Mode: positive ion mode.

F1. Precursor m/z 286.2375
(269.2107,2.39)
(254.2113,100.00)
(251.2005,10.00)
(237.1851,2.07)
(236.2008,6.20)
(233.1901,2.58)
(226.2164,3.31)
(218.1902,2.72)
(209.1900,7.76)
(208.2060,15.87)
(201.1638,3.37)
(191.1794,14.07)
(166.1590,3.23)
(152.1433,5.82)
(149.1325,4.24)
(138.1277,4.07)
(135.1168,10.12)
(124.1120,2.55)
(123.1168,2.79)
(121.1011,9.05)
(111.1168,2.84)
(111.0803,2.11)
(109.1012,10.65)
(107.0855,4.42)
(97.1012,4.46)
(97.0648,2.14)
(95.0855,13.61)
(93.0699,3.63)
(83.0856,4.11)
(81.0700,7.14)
The ion is C16H32NO3+. Retention 10.0 min.
Peak assignments: 254.2113 C15H28NO2+ (loss of CH4O); 251.2005 C16H27O2+ (loss of H2O + NH3); 236.2008 C15H26NO+ (loss of CH6O2); 209.1900 C14H25O+ (loss of C2H7NO2); 208.2060 C14H26N+ (loss of C2H6O3); 191.1794 C14H23+ (loss of C2H9NO3); 152.1433 C10H18N+ (loss of C6H14O3); 149.1325 C11H17+ (loss of C5H15NO3); 138.1277 C9H16N+ (loss of C7H16O3); 135.1168 C10H15+ (loss of C6H17NO3); 121.1011 C9H13+ (loss of C7H19NO3); 109.1012 C8H13+ (loss of C8H19NO3); 107.0855 C8H11+ (loss of C8H21NO3); 97.1012 C7H13+ (loss of C9H19NO3); 95.0855 C7H11+ (loss of C9H21NO3); 83.0856 C6H11+; 81.0700 C6H9+

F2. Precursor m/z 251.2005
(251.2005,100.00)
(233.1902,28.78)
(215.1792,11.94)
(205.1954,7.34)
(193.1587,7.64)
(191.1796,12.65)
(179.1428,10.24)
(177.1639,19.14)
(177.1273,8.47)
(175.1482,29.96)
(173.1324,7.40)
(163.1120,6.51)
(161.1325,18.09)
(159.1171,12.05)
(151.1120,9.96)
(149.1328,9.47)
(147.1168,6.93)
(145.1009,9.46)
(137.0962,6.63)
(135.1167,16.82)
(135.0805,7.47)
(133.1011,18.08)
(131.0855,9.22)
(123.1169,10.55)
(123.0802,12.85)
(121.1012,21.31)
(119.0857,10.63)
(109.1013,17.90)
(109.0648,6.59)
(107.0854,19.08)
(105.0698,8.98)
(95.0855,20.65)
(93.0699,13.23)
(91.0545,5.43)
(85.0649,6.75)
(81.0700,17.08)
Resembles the [M+H-H2O]+ spectrum of 5-hydroxyculmorin (CC1(C)C(O)CCC2(C)C3C(O)CC2(C)C(O)C31, m/z 237.1849); the precursor differs by +CH2. That gives C16H27O2+. Suggests one more CH2 (methylated form or homolog). The formula is firmer than the structure. Retention 9.9 min.
Peak assignments: 251.2005 C16H27O2+ (precursor); 233.1902 C16H25O+ (loss of H2O); 215.1792 C16H23+ (loss of 2 H2O); 205.1954 C15H25+ (loss of CH2O2); 193.1587 C13H21O+ (loss of C3H6O); 191.1796 C14H23+ (loss of C2H4O2); 177.1639 C13H21+ (loss of C3H6O2); 177.1273 C12H17O+ (loss of C4H10O); 175.1482 C13H19+ (loss of C3H8O2); 173.1324 C13H17+ (loss of C3H10O2); 163.1120 C11H15O+ (loss of C5H12O); 161.1325 C12H17+ (loss of C4H10O2); 151.1120 C10H15O+ (loss of C6H12O); 149.1328 C11H17+ (loss of C5H10O2); 147.1168 C11H15+ (loss of C5H12O2); 137.0962 C9H13O+ (loss of C7H14O); 135.1167 C10H15+ (loss of C6H12O2); 135.0805 C9H11O+ (loss of C7H16O); 133.1011 C10H13+ (loss of C6H14O2); 131.0855 C10H11+ (loss of C6H16O2); 123.1169 C9H15+ (loss of C7H12O2); 123.0802 C8H11O+ (loss of C8H16O); 121.1012 C9H13+ (loss of C7H14O2); 119.0857 C9H11+ (loss of C7H16O2); 109.1013 C8H13+ (loss of C8H14O2); 109.0648 C7H9O+ (loss of C9H18O); 107.0854 C8H11+ (loss of C8H16O2); 105.0698 C8H9+ (loss of C8H18O2); 95.0855 C7H11+ (loss of C9H16O2); 93.0699 C7H9+ (loss of C9H18O2); 85.0649 C5H9O+ (loss of C11H18O); 81.0700 C6H9+ (loss of C10H18O2)

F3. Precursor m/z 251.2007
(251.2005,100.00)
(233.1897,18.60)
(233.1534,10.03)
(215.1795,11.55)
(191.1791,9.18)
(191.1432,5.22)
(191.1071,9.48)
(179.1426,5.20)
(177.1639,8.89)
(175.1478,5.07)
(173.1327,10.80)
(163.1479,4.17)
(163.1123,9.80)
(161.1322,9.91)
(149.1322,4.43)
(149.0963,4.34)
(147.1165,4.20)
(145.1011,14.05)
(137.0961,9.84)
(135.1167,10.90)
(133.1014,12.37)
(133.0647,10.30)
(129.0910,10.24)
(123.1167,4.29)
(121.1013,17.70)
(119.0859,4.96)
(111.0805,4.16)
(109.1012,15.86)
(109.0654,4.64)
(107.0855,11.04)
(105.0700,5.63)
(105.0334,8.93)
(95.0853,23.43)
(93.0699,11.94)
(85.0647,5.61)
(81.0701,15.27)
The ion is C16H27O2+. Retention 9.8 min.
Peak assignments: 251.2005 C16H27O2+ (precursor); 233.1897 C16H25O+ (loss of H2O); 215.1795 C16H23+ (loss of 2 H2O); 191.1791 C14H23+ (loss of C2H4O2); 191.1432 C13H19O+ (loss of C3H8O); 179.1426 C12H19O+ (loss of C4H8O); 177.1639 C13H21+ (loss of C3H6O2); 175.1478 C13H19+ (loss of C3H8O2); 173.1327 C13H17+ (loss of C3H10O2); 163.1479 C12H19+ (loss of C4H8O2); 163.1123 C11H15O+ (loss of C5H12O); 161.1322 C12H17+ (loss of C4H10O2); 149.1322 C11H17+ (loss of C5H10O2); 149.0963 C10H13O+ (loss of C6H14O); 147.1165 C11H15+ (loss of C5H12O2); 137.0961 C9H13O+ (loss of C7H14O); 135.1167 C10H15+ (loss of C6H12O2); 133.1014 C10H13+ (loss of C6H14O2); 133.0647 C9H9O+ (loss of C7H18O); 129.0910 C7H13O2+ (loss of C9H14); 123.1167 C9H15+ (loss of C7H12O2); 121.1013 C9H13+ (loss of C7H14O2); 119.0859 C9H11+ (loss of C7H16O2); 111.0805 C7H11O+ (loss of C9H16O); 109.1012 C8H13+ (loss of C8H14O2); 109.0654 C7H9O+ (loss of C9H18O); 107.0855 C8H11+ (loss of C8H16O2); 105.0700 C8H9+ (loss of C8H18O2); 105.0334 C7H5O+ (loss of C9H22O); 95.0853 C7H11+ (loss of C9H16O2); 93.0699 C7H9+ (loss of C9H18O2); 85.0647 C5H9O+ (loss of C11H18O); 81.0701 C6H9+ (loss of C10H18O2)

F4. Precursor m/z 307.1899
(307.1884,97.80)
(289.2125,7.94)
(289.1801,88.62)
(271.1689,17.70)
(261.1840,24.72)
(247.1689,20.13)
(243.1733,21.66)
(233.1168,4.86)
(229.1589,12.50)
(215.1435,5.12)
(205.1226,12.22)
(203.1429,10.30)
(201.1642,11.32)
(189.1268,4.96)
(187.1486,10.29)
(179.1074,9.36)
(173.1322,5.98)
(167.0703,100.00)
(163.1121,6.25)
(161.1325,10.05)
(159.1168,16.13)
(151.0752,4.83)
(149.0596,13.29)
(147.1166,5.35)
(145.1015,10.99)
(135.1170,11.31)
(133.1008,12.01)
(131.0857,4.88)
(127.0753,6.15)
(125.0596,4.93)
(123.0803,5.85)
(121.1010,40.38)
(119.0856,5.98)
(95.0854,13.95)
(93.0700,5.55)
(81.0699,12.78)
The ion is C18H27O4+. Retention 9.6 min.
Peak assignments: 307.1884 C18H27O4+ (precursor); 289.1801 C18H25O3+ (loss of H2O); 271.1689 C18H23O2+ (loss of 2 H2O); 261.1840 C17H25O2+ (loss of CH2O2); 247.1689 C16H23O2+ (loss of C2H4O2); 243.1733 C17H23O+ (loss of CH2O2 + H2O); 233.1168 C14H17O3+ (loss of C4H10O); 229.1589 C16H21O+ (loss of C2H6O3); 215.1435 C15H19O+ (loss of C3H8O3); 205.1226 C13H17O2+ (loss of C5H10O2); 203.1429 C14H19O+ (loss of C4H8O3); 201.1642 C15H21+ (loss of C3H6O4); 189.1268 C13H17O+ (loss of C5H10O3); 187.1486 C14H19+ (loss of C4H8O4); 179.1074 C11H15O2+ (loss of C7H12O2); 173.1322 C13H17+ (loss of C5H10O4); 167.0703 C9H11O3+ (loss of C9H16O); 163.1121 C11H15O+ (loss of C7H12O3); 161.1325 C12H17+ (loss of C6H10O4); 159.1168 C12H15+ (loss of C6H12O4); 151.0752 C9H11O2+ (loss of C9H16O2); 149.0596 C9H9O2+ (loss of C9H18O2); 147.1166 C11H15+ (loss of C7H12O4); 145.1015 C11H13+ (loss of C7H14O4); 135.1170 C10H15+ (loss of C8H12O4); 133.1008 C10H13+ (loss of C8H14O4); 131.0857 C10H11+ (loss of C8H16O4); 127.0753 C7H11O2+ (loss of C11H16O2); 125.0596 C7H9O2+ (loss of C11H18O2); 123.0803 C8H11O+ (loss of C10H16O3); 121.1010 C9H13+ (loss of C9H14O4); 119.0856 C9H11+ (loss of C9H16O4); 95.0854 C7H11+; 93.0700 C7H9+; 81.0699 C6H9+

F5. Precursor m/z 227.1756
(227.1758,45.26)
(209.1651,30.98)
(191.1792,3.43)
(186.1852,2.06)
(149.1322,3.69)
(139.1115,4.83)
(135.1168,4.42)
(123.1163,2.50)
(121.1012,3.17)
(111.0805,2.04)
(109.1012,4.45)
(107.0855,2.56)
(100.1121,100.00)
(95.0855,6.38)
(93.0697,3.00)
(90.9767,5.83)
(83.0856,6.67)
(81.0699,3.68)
The ion is C12H23N2O2+. Retention 9.9 min.
Peak assignments: 227.1758 C12H23N2O2+ (precursor); 209.1651 C12H21N2O+ (loss of H2O); 139.1115 C9H15O+ (loss of C3H8N2O); 135.1168 C10H15+ (loss of C2H8N2O2); 109.1012 C8H13+ (loss of C4H10N2O2); 100.1121 C6H14N+ (loss of C6H9NO2); 95.0855 C7H11+ (loss of C5H12N2O2); 83.0856 C6H11+ (loss of C6H12N2O2)

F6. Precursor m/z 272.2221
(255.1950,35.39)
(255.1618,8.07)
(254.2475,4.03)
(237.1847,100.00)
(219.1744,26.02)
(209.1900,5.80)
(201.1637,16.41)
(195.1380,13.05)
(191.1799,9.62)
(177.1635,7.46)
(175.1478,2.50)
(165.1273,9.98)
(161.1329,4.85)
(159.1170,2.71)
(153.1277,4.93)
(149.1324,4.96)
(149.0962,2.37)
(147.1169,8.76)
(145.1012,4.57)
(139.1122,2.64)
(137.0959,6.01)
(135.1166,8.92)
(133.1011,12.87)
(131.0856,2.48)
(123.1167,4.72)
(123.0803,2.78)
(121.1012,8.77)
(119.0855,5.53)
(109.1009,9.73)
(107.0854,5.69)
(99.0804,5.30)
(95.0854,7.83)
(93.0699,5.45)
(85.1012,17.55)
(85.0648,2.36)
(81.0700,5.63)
Likely formula C15H26O3 ([M+NH4]+, ion C15H30NO3+). Retention 9.8 min.
Peak assignments: 255.1950 C15H27O3+ (loss of NH3); 237.1847 C15H25O2+ (loss of H2O + NH3); 219.1744 C15H23O+ (loss of 2 H2O + NH3); 209.1900 C14H25O+ (loss of CH5NO2); 201.1637 C15H21+ (loss of H9NO3); 195.1380 C12H19O2+ (loss of C3H11NO); 191.1799 C14H23+ (loss of CH7NO3); 177.1635 C13H21+ (loss of C2H9NO3); 161.1329 C12H17+ (loss of C3H13NO3); 153.1277 C10H17O+ (loss of C5H13NO2); 149.1324 C11H17+ (loss of C4H13NO3); 147.1169 C11H15+ (loss of C4H15NO3); 145.1012 C11H13+ (loss of C4H17NO3); 137.0959 C9H13O+ (loss of C6H17NO2); 135.1166 C10H15+ (loss of C5H15NO3); 133.1011 C10H13+ (loss of C5H17NO3); 123.1167 C9H15+ (loss of C6H15NO3); 121.1012 C9H13+ (loss of C6H17NO3); 119.0855 C9H11+ (loss of C6H19NO3); 109.1009 C8H13+ (loss of C7H17NO3); 107.0854 C8H11+ (loss of C7H19NO3); 99.0804 C6H11O+ (loss of C9H19NO2); 95.0854 C7H11+ (loss of C8H19NO3); 93.0699 C7H9+ (loss of C8H21NO3); 85.1012 C6H13+ (loss of C9H17NO3); 81.0700 C6H9+ (loss of C9H21NO3)

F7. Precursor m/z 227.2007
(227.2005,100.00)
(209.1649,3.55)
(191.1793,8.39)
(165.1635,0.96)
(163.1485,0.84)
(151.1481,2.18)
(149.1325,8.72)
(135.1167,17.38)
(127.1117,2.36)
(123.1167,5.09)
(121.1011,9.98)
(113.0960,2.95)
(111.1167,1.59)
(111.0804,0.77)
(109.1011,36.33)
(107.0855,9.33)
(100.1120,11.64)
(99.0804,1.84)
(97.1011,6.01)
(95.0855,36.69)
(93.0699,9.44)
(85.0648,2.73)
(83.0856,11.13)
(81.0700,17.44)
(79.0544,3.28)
Likely formula C14H26O2 ([M+H]+, ion C14H27O2+). Retention 10.0 min.
Peak assignments: 227.2005 C14H27O2+ (precursor); 191.1793 C14H23+ (loss of 2 H2O); 151.1481 C11H19+ (loss of C3H8O2); 149.1325 C11H17+ (loss of C3H10O2); 127.1117 C8H15O+ (loss of C6H12O); 123.1167 C9H15+ (loss of C5H12O2); 121.1011 C9H13+ (loss of C5H14O2); 113.0960 C7H13O+ (loss of C7H14O); 111.1167 C8H15+ (loss of C6H12O2); 109.1011 C8H13+ (loss of C6H14O2); 107.0855 C8H11+ (loss of C6H16O2); 99.0804 C6H11O+ (loss of C8H16O); 97.1011 C7H13+ (loss of C7H14O2); 95.0855 C7H11+ (loss of C7H16O2); 93.0699 C7H9+ (loss of C7H18O2); 85.0648 C5H9O+ (loss of C9H18O); 83.0856 C6H11+ (loss of C8H16O2); 81.0700 C6H9+ (loss of C8H18O2); 79.0544 C6H7+ (loss of C8H20O2)

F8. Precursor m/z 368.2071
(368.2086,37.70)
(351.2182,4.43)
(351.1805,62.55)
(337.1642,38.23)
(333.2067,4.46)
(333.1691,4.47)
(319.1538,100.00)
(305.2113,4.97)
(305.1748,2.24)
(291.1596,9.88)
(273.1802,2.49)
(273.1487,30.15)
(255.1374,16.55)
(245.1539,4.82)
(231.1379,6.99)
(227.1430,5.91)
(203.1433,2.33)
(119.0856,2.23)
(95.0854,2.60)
Likely formula C19H26O6 ([M+NH4]+, ion C19H30NO6+). Retention 9.8 min.
Peak assignments: 368.2086 C19H30NO6+ (precursor); 351.1805 C19H27O6+ (loss of NH3); 337.1642 C18H25O6+ (loss of CH5N); 333.1691 C19H25O5+ (loss of H2O + NH3); 319.1538 C18H23O5+ (loss of CH7NO); 291.1596 C17H23O4+ (loss of C2H7NO2); 273.1487 C17H21O3+ (loss of C2H9NO3); 255.1374 C17H19O2+ (loss of C2H11NO4); 245.1539 C16H21O2+ (loss of C3H9NO4); 231.1379 C15H19O2+ (loss of C4H11NO4); 227.1430 C16H19O+ (loss of C3H11NO5)

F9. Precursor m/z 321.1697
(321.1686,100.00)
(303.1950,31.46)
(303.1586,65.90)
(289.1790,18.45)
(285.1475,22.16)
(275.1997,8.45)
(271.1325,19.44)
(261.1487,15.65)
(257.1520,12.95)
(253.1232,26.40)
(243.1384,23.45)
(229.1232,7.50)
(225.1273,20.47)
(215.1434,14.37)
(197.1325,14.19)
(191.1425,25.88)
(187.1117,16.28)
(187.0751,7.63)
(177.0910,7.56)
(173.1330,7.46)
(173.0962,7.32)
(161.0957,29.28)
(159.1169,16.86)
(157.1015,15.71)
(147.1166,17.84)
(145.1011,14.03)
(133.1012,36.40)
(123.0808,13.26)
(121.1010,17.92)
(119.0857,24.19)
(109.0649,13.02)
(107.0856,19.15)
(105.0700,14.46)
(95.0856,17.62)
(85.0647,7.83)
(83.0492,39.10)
Likely formula C18H24O5 ([M+H]+, ion C18H25O5+). Retention 9.6 min.
Peak assignments: 321.1686 C18H25O5+ (precursor); 303.1586 C18H23O4+ (loss of H2O); 285.1475 C18H21O3+ (loss of 2 H2O); 271.1325 C17H19O3+ (loss of CH6O2); 261.1487 C16H21O3+ (loss of C2H4O2); 253.1232 C17H17O2+ (loss of CH8O3); 243.1384 C16H19O2+ (loss of C2H6O3); 229.1232 C15H17O2+ (loss of C3H8O3); 225.1273 C16H17O+ (loss of C2H8O4); 215.1434 C15H19O+ (loss of C3H6O4); 197.1325 C15H17+ (loss of C3H8O5); 191.1425 C13H19O+ (loss of C5H6O4); 187.1117 C13H15O+ (loss of C5H10O4); 187.0751 C12H11O2+ (loss of C6H14O3); 177.0910 C11H13O2+ (loss of C7H12O3); 173.1330 C13H17+ (loss of C5H8O5); 173.0962 C12H13O+ (loss of C6H12O4); 161.0957 C11H13O+ (loss of C7H12O4); 159.1169 C12H15+ (loss of C6H10O5); 157.1015 C12H13+ (loss of C6H12O5); 147.1166 C11H15+ (loss of C7H10O5); 145.1011 C11H13+ (loss of C7H12O5); 133.1012 C10H13+ (loss of C8H12O5); 123.0808 C8H11O+ (loss of C10H14O4); 121.1010 C9H13+; 119.0857 C9H11+; 109.0649 C7H9O+; 107.0856 C8H11+; 105.0700 C8H9+; 95.0856 C7H11+; 85.0647 C5H9O+; 83.0492 C5H7O+

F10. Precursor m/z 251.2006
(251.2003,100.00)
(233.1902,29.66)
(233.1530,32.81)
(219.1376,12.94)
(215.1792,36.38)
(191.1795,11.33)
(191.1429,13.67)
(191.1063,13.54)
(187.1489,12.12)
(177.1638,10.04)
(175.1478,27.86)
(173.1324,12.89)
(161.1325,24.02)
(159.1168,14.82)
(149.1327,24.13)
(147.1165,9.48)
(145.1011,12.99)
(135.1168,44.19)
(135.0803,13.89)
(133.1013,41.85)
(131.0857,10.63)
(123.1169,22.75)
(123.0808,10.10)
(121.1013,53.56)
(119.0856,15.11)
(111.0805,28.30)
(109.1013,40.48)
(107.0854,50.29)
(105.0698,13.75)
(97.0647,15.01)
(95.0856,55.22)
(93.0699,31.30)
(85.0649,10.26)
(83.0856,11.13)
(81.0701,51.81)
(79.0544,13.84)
The ion is C16H27O2+. Retention 9.7 min.
Peak assignments: 251.2003 C16H27O2+ (precursor); 233.1902 C16H25O+ (loss of H2O); 215.1792 C16H23+ (loss of 2 H2O); 191.1795 C14H23+ (loss of C2H4O2); 191.1429 C13H19O+ (loss of C3H8O); 187.1489 C14H19+ (loss of C2H8O2); 177.1638 C13H21+ (loss of C3H6O2); 175.1478 C13H19+ (loss of C3H8O2); 173.1324 C13H17+ (loss of C3H10O2); 161.1325 C12H17+ (loss of C4H10O2); 149.1327 C11H17+ (loss of C5H10O2); 147.1165 C11H15+ (loss of C5H12O2); 135.1168 C10H15+ (loss of C6H12O2); 135.0803 C9H11O+ (loss of C7H16O); 133.1013 C10H13+ (loss of C6H14O2); 131.0857 C10H11+ (loss of C6H16O2); 123.1169 C9H15+ (loss of C7H12O2); 123.0808 C8H11O+ (loss of C8H16O); 121.1013 C9H13+ (loss of C7H14O2); 119.0856 C9H11+ (loss of C7H16O2); 111.0805 C7H11O+ (loss of C9H16O); 109.1013 C8H13+ (loss of C8H14O2); 107.0854 C8H11+ (loss of C8H16O2); 105.0698 C8H9+ (loss of C8H18O2); 97.0647 C6H9O+ (loss of C10H18O); 95.0856 C7H11+ (loss of C9H16O2); 93.0699 C7H9+ (loss of C9H18O2); 85.0649 C5H9O+ (loss of C11H18O); 83.0856 C6H11+ (loss of C10H16O2); 81.0701 C6H9+ (loss of C10H18O2); 79.0544 C6H7+ (loss of C10H20O2)

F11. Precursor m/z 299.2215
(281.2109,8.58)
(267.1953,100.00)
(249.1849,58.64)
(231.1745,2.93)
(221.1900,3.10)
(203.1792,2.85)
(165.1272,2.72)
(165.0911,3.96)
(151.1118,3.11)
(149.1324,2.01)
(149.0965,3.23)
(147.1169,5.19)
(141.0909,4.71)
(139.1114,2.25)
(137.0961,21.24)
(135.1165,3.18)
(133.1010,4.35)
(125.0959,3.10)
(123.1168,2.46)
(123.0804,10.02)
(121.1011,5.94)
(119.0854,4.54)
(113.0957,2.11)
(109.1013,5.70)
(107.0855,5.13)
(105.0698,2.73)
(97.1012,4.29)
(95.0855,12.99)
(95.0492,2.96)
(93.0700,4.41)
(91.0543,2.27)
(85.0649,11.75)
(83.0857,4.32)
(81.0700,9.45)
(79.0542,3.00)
The ion is C17H31O4+. Retention 10.2 min.
Peak assignments: 281.2109 C17H29O3+ (loss of H2O); 267.1953 C16H27O3+ (loss of CH4O); 249.1849 C16H25O2+ (loss of CH6O2); 147.1169 C11H15+ (loss of C6H16O4); 141.0909 C8H13O2+ (loss of C9H18O2); 137.0961 C9H13O+ (loss of C8H18O3); 133.1010 C10H13+ (loss of C7H18O4); 123.0804 C8H11O+ (loss of C9H20O3); 121.1011 C9H13+ (loss of C8H18O4); 119.0854 C9H11+ (loss of C8H20O4); 109.1013 C8H13+ (loss of C9H18O4); 107.0855 C8H11+ (loss of C9H20O4); 97.1012 C7H13+; 95.0855 C7H11+; 93.0700 C7H9+; 85.0649 C5H9O+; 83.0857 C6H11+; 81.0700 C6H9+

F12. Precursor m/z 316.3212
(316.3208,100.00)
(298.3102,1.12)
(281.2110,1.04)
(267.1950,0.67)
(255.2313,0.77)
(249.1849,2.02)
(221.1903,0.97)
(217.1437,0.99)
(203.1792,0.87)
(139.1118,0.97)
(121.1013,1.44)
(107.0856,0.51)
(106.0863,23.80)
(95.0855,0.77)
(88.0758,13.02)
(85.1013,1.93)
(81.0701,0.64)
The ion is C19H42NO2+. Retention 9.8 min.
Peak assignments: 316.3208 C19H42NO2+ (precursor); 298.3102 C19H40NO+ (loss of H2O); 139.1118 C9H15O+ (loss of C10H27NO); 121.1013 C9H13+ (loss of C10H29NO2); 85.1013 C6H13+

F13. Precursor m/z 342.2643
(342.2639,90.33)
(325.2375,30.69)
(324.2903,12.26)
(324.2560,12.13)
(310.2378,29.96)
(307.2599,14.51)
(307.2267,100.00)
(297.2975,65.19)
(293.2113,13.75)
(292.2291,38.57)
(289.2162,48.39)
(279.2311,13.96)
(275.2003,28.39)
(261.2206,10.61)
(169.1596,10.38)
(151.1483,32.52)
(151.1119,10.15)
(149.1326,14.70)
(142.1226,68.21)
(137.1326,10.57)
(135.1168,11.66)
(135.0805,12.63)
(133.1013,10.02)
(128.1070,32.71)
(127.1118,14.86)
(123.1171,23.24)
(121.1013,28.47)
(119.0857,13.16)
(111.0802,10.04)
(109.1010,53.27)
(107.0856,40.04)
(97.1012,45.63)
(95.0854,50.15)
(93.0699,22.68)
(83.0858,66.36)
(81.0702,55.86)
The ion is C19H36NO4+. Retention 10.2 min.
Peak assignments: 342.2639 C19H36NO4+ (precursor); 325.2375 C19H33O4+ (loss of NH3); 310.2378 C18H32NO3+ (loss of CH4O); 307.2267 C19H31O3+ (loss of H2O + NH3); 293.2113 C18H29O3+ (loss of CH7NO); 289.2162 C19H29O2+ (loss of 2 H2O + NH3); 279.2311 C18H31O2+ (loss of CH5NO2); 275.2003 C18H27O2+ (loss of CH9NO2); 261.2206 C18H29O+ (loss of CH7NO3); 169.1596 C11H21O+ (loss of C8H15NO3); 151.1483 C11H19+ (loss of C8H17NO4); 151.1119 C10H15O+ (loss of C9H21NO3); 149.1326 C11H17+ (loss of C8H19NO4); 137.1326 C10H17+; 135.1168 C10H15+; 135.0805 C9H11O+; 133.1013 C10H13+; 127.1118 C8H15O+; 123.1171 C9H15+; 121.1013 C9H13+; 119.0857 C9H11+; 111.0802 C7H11O+; 109.1010 C8H13+; 107.0856 C8H11+; 97.1012 C7H13+; 95.0854 C7H11+; 93.0699 C7H9+; 83.0858 C6H11+; 81.0702 C6H9+

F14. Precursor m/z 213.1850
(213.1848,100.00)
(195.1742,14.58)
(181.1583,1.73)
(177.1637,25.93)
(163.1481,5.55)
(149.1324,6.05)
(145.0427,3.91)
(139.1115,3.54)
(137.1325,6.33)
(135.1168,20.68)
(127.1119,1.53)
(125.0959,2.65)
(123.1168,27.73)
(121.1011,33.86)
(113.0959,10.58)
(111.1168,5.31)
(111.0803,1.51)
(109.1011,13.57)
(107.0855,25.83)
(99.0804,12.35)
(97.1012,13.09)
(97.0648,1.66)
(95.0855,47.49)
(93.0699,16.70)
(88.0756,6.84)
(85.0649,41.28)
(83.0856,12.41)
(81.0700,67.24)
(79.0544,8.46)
Likely formula C13H24O2 ([M+H]+, ion C13H25O2+). Retention 9.7 min.
Peak assignments: 213.1848 C13H25O2+ (precursor); 195.1742 C13H23O+ (loss of H2O); 177.1637 C13H21+ (loss of 2 H2O); 163.1481 C12H19+ (loss of CH6O2); 149.1324 C11H17+ (loss of C2H8O2); 139.1115 C9H15O+ (loss of C4H10O); 137.1325 C10H17+ (loss of C3H8O2); 135.1168 C10H15+ (loss of C3H10O2); 123.1168 C9H15+ (loss of C4H10O2); 113.0959 C7H13O+ (loss of C6H12O); 111.1168 C8H15+ (loss of C5H10O2); 109.1011 C8H13+ (loss of C5H12O2); 107.0855 C8H11+ (loss of C5H14O2); 99.0804 C6H11O+ (loss of C7H14O); 97.1012 C7H13+ (loss of C6H12O2); 95.0855 C7H11+ (loss of C6H14O2); 93.0699 C7H9+ (loss of C6H16O2); 85.0649 C5H9O+ (loss of C8H16O); 83.0856 C6H11+ (loss of C7H14O2); 81.0700 C6H9+ (loss of C7H16O2); 79.0544 C6H7+ (loss of C7H18O2)

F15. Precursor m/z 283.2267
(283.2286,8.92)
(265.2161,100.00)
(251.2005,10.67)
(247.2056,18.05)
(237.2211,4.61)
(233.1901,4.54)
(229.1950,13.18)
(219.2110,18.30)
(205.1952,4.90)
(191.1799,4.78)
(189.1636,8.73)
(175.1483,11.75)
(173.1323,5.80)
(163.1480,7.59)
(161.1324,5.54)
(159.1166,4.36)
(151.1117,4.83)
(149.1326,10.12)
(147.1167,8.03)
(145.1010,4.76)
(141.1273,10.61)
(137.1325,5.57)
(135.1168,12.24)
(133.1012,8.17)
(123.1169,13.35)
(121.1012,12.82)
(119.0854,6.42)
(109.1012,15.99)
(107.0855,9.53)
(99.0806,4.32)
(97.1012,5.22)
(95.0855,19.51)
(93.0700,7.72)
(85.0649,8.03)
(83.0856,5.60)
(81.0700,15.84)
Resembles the [M+H]+ spectrum of FA 18:2;O (m/z 297.2424); the precursor differs by -CH2. So [M+H]+ of C17H30O3. Likely change: one CH2 fewer (demethylated form or lower homolog). The link is tentative. Retention 10.2 min.
Peak assignments: 283.2286 C17H31O3+ (precursor); 265.2161 C17H29O2+ (loss of H2O); 247.2056 C17H27O+ (loss of 2 H2O); 237.2211 C16H29O+ (loss of CH2O2); 229.1950 C17H25+ (loss of 3 H2O); 219.2110 C16H27+ (loss of CH2O2 + H2O); 163.1480 C12H19+ (loss of C5H12O3); 151.1117 C10H15O+ (loss of C7H16O2); 149.1326 C11H17+ (loss of C6H14O3); 147.1167 C11H15+ (loss of C6H16O3); 145.1010 C11H13+ (loss of C6H18O3); 137.1325 C10H17+ (loss of C7H14O3); 135.1168 C10H15+ (loss of C7H16O3); 133.1012 C10H13+ (loss of C7H18O3); 123.1169 C9H15+ (loss of C8H16O3); 121.1012 C9H13+ (loss of C8H18O3); 119.0854 C9H11+ (loss of C8H20O3); 109.1012 C8H13+ (loss of C9H18O3); 107.0855 C8H11+ (loss of C9H20O3); 99.0806 C6H11O+ (loss of C11H20O2); 97.1012 C7H13+ (loss of C10H18O3); 95.0855 C7H11+ (loss of C10H20O3); 93.0700 C7H9+ (loss of C10H22O3); 85.0649 C5H9O+ (loss of C12H22O2); 83.0856 C6H11+; 81.0700 C6H9+

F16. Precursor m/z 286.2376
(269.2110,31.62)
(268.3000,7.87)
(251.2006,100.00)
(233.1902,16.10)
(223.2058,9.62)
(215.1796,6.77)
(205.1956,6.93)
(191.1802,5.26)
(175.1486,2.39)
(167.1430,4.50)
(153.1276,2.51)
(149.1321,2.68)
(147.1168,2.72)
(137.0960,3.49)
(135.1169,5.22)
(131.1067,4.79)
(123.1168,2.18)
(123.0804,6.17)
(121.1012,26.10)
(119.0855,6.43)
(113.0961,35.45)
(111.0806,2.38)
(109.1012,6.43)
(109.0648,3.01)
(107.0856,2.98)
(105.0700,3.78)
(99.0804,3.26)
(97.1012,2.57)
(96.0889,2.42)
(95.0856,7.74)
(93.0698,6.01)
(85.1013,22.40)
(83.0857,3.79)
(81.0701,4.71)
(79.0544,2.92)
The ion is C16H32NO3+. Retention 10.2 min.
Peak assignments: 269.2110 C16H29O3+ (loss of NH3); 251.2006 C16H27O2+ (loss of H2O + NH3); 233.1902 C16H25O+ (loss of 2 H2O + NH3); 223.2058 C15H27O+ (loss of CH5NO2); 215.1796 C16H23+ (loss of H9NO3); 205.1956 C15H25+ (loss of CH7NO3); 191.1802 C14H23+ (loss of C2H9NO3); 167.1430 C11H19O+ (loss of C5H13NO2); 135.1169 C10H15+ (loss of C6H17NO3); 131.1067 C7H15O2+ (loss of C9H17NO); 123.0804 C8H11O+ (loss of C8H21NO2); 121.1012 C9H13+ (loss of C7H19NO3); 119.0855 C9H11+ (loss of C7H21NO3); 113.0961 C7H13O+ (loss of C9H19NO2); 109.1012 C8H13+ (loss of C8H19NO3); 95.0856 C7H11+ (loss of C9H21NO3); 93.0698 C7H9+ (loss of C9H23NO3); 85.1013 C6H13+; 81.0701 C6H9+

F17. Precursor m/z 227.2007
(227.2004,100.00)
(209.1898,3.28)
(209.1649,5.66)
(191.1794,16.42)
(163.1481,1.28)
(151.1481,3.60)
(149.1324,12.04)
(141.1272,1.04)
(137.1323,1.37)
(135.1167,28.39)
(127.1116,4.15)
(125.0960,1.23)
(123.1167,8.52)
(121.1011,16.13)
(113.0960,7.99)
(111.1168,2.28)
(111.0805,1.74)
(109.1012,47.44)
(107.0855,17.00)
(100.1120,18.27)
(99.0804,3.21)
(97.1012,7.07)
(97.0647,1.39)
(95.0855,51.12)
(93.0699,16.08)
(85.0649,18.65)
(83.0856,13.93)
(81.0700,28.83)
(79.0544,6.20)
Likely formula C14H26O2 ([M+H]+, ion C14H27O2+). Retention 10.1 min.
Peak assignments: 227.2004 C14H27O2+ (precursor); 209.1898 C14H25O+ (loss of H2O); 191.1794 C14H23+ (loss of 2 H2O); 151.1481 C11H19+ (loss of C3H8O2); 149.1324 C11H17+ (loss of C3H10O2); 127.1116 C8H15O+ (loss of C6H12O); 123.1167 C9H15+ (loss of C5H12O2); 121.1011 C9H13+ (loss of C5H14O2); 113.0960 C7H13O+ (loss of C7H14O); 111.1168 C8H15+ (loss of C6H12O2); 109.1012 C8H13+ (loss of C6H14O2); 107.0855 C8H11+ (loss of C6H16O2); 99.0804 C6H11O+ (loss of C8H16O); 97.1012 C7H13+ (loss of C7H14O2); 95.0855 C7H11+ (loss of C7H16O2); 93.0699 C7H9+ (loss of C7H18O2); 85.0649 C5H9O+ (loss of C9H18O); 83.0856 C6H11+ (loss of C8H16O2); 81.0700 C6H9+ (loss of C8H18O2); 79.0544 C6H7+ (loss of C8H20O2)

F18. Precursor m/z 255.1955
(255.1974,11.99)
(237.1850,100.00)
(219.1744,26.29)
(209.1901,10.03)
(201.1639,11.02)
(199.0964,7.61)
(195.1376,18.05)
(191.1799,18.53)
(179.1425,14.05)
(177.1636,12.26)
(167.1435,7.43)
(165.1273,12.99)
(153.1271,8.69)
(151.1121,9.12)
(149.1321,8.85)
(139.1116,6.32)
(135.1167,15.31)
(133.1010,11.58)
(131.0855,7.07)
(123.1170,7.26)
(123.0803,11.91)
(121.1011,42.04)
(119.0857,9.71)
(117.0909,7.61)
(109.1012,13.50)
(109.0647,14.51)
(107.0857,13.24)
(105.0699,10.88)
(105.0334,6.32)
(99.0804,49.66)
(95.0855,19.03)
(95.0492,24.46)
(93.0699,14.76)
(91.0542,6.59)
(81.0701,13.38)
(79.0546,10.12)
The ion is C15H27O3+. Retention 9.9 min.
Peak assignments: 255.1974 C15H27O3+ (precursor); 237.1850 C15H25O2+ (loss of H2O); 219.1744 C15H23O+ (loss of 2 H2O); 209.1901 C14H25O+ (loss of CH2O2); 201.1639 C15H21+ (loss of 3 H2O); 195.1376 C12H19O2+ (loss of C3H8O); 191.1799 C14H23+ (loss of CH2O2 + H2O); 179.1425 C12H19O+ (loss of C3H8O2); 177.1636 C13H21+ (loss of C2H6O3); 167.1435 C11H19O+ (loss of C4H8O2); 165.1273 C11H17O+ (loss of C4H10O2); 153.1271 C10H17O+ (loss of C5H10O2); 151.1121 C10H15O+ (loss of C5H12O2); 149.1321 C11H17+ (loss of C4H10O3); 139.1116 C9H15O+ (loss of C6H12O2); 135.1167 C10H15+ (loss of C5H12O3); 133.1010 C10H13+ (loss of C5H14O3); 131.0855 C10H11+ (loss of C5H16O3); 123.1170 C9H15+ (loss of C6H12O3); 123.0803 C8H11O+ (loss of C7H16O2); 121.1011 C9H13+ (loss of C6H14O3); 119.0857 C9H11+ (loss of C6H16O3); 117.0909 C6H13O2+ (loss of C9H14O); 109.1012 C8H13+ (loss of C7H14O3); 109.0647 C7H9O+ (loss of C8H18O2); 107.0857 C8H11+ (loss of C7H16O3); 105.0699 C8H9+ (loss of C7H18O3); 105.0334 C7H5O+ (loss of C8H22O2); 99.0804 C6H11O+ (loss of C9H16O2); 95.0855 C7H11+ (loss of C8H16O3); 95.0492 C6H7O+ (loss of C9H20O2); 93.0699 C7H9+ (loss of C8H18O3); 91.0542 C7H7+ (loss of C8H20O3); 81.0701 C6H9+ (loss of C9H18O3); 79.0546 C6H7+ (loss of C9H20O3)

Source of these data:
Source given for the study: environmental samples
MS platform: Q Exactive
Sample: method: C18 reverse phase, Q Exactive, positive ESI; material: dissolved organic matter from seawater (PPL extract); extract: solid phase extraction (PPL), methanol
Study: Lab ETNP 2017 and 2018
Keywords: DOM, marine metabolomes
